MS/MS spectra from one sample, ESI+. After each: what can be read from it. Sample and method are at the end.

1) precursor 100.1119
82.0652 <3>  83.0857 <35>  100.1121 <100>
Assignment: Ion formula C6H14N+; adduct and structure open. (p = 1.00). Eluted at 454 s.
Peak formulas, by exact mass: m/z 83.0857 C6H11+ (loss of NH3); m/z 100.1121 C6H14N+ precursor

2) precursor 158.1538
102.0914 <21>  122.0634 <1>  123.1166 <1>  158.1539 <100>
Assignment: C9H20NO+; most likely C9H19NO as [M+H]+. No structure assigned. (p = 0.90). Eluted at 455 s.
Peak formulas, by exact mass: m/z 102.0914 C5H12NO+ (loss of C4H8); m/z 123.1166 C9H15+ (loss of H2O + NH3); m/z 158.1539 C9H20NO+ precursor

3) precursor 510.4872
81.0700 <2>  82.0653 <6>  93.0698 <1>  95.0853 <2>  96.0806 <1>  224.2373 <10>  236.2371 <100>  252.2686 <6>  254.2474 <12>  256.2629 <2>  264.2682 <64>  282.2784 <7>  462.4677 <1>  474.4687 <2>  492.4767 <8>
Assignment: ceramide; Cer 32:1;O2; C32H63NO3; [M+H]+. Sum composition; the individual chains are not resolved. Eluted at 480 s.
Peak formulas, by exact mass: m/z 82.0653 C5H8N+; m/z 224.2373 C15H30N+; m/z 236.2371 C16H30N+; m/z 252.2686 C17H34N+; m/z 254.2474 C16H32NO+; m/z 264.2682 C18H34N+; m/z 282.2784 C18H36NO+; m/z 492.4767 C32H62NO2+ (loss of H2O)

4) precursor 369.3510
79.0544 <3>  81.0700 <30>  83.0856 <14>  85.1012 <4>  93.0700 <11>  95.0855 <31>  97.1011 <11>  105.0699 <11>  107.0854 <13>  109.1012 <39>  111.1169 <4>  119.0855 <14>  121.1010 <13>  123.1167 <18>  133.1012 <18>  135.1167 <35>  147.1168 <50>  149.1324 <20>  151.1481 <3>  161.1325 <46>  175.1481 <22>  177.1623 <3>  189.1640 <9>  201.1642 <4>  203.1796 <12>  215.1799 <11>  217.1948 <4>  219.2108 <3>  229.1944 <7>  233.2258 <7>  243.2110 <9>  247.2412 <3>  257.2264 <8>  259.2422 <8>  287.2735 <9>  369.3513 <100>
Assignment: Ion formula C27H45+; adduct and structure open. Likely class: Steroids and steroid derivatives. (p = 1.00). Eluted at 508 s.
Peak formulas, by exact mass: m/z 79.0544 C6H7+; m/z 81.0700 C6H9+; m/z 83.0856 C6H11+; m/z 85.1012 C6H13+; m/z 93.0700 C7H9+; m/z 95.0855 C7H11+; m/z 97.1011 C7H13+; m/z 105.0699 C8H9+; m/z 107.0854 C8H11+; m/z 109.1012 C8H13+; m/z 111.1169 C8H15+; m/z 119.0855 C9H11+; m/z 121.1010 C9H13+; m/z 123.1167 C9H15+; m/z 133.1012 C10H13+; m/z 135.1167 C10H15+; m/z 147.1168 C11H15+; m/z 149.1324 C11H17+; m/z 151.1481 C11H19+; m/z 161.1325 C12H17+; m/z 175.1481 C13H19+; m/z 189.1640 C14H21+; m/z 201.1642 C15H21+; m/z 203.1796 C15H23+; m/z 215.1799 C16H23+; m/z 217.1948 C16H25+; m/z 219.2108 C16H27+; m/z 229.1944 C17H25+; m/z 233.2258 C17H29+; m/z 243.2110 C18H27+; m/z 247.2412 C18H31+; m/z 257.2264 C19H29+; m/z 259.2422 C19H31+; m/z 287.2735 C21H35+ (loss of C6H10); m/z 369.3513 C27H45+ precursor

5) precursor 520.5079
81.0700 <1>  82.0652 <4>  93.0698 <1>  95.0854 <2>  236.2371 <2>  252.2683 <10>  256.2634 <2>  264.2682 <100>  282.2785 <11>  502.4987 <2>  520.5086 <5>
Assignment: ceramide; Cer 18:1;O2/16:0; C34H67NO3; [M+H-H2O]+. Eluted at 510 s.
Peak formulas, by exact mass: m/z 252.2683 C17H34N+; m/z 264.2682 C18H34N+; m/z 282.2785 C18H36NO+; m/z 520.5086 C34H66NO2+ precursor

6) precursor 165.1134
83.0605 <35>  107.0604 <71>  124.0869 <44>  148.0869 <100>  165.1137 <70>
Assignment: Ion formula C8H13N4+; adduct and structure open. (p = 1.00). Eluted at 584 s.
Peak formulas, by exact mass: m/z 83.0605 C4H7N2+ (loss of C4H6N2); m/z 107.0604 C6H7N2+ (loss of C2H6N2); m/z 124.0869 C6H10N3+ (loss of C2H3N); m/z 148.0869 C8H10N3+ (loss of NH3); m/z 165.1137 C8H13N4+ precursor

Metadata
Source: Homo sapiens
MS platform: Q Exactive
Study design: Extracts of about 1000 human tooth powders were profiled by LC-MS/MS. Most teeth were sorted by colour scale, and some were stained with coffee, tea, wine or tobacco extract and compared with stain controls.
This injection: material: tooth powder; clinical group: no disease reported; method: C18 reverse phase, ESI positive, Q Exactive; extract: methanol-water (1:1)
Study: phase2 1000 teeth
